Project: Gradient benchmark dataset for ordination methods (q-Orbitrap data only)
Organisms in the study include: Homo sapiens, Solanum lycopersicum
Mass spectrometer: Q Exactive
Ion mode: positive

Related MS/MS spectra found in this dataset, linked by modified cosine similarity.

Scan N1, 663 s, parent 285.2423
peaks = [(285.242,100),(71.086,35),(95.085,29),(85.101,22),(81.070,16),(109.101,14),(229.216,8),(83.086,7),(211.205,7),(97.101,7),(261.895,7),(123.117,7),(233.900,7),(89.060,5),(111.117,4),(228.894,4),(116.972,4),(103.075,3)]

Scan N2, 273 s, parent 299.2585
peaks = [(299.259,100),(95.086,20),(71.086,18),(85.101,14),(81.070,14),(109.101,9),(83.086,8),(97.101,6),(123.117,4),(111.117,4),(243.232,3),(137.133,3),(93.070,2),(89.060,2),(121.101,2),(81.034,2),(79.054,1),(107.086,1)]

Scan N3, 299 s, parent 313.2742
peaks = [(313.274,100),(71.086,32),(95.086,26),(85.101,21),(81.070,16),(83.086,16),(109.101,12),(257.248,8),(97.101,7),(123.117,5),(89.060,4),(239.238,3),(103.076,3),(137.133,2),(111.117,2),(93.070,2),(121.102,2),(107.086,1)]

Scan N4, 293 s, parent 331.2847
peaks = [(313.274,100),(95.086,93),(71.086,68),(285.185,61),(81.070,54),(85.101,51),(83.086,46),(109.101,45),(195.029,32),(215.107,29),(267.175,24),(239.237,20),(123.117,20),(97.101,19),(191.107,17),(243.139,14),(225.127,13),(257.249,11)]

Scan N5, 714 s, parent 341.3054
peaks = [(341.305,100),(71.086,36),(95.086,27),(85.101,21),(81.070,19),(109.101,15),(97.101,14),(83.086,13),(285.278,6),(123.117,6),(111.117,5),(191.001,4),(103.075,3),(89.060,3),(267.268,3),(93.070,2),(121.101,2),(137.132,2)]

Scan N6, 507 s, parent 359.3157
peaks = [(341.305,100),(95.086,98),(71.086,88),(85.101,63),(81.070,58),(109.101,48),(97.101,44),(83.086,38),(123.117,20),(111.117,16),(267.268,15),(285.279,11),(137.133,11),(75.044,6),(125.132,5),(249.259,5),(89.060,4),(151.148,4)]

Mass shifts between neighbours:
N5 - N3: 28.031 (+C2H4)
N6 - N5: 18.010 (+H2O)
N3 - N2: 14.016 (+CH2)
N3 - N1: 28.032 (+C2H4)
N6 - N4: 28.031 (+C2H4)

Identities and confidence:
N5: Lipid MG 18:0 (C21H42O4, [M+H-H2O]+); chains and positions are not fixed.
N3: The ion is C19H37O3+. Likely class: Glycerolipids.
N6: [M+H]+ of C21H42O4. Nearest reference: MG 18:0; the fit is partial.
N2: The ion is C18H35O3+. Likely class: Glycerolipids.
N1: The ion is C17H33O3+.
N4: Level 3: C19H38O4 | [M+H]+ | MG 16:0 or isomer. Could also be Ceratodictyol. Belongs to monoacylglycerol.
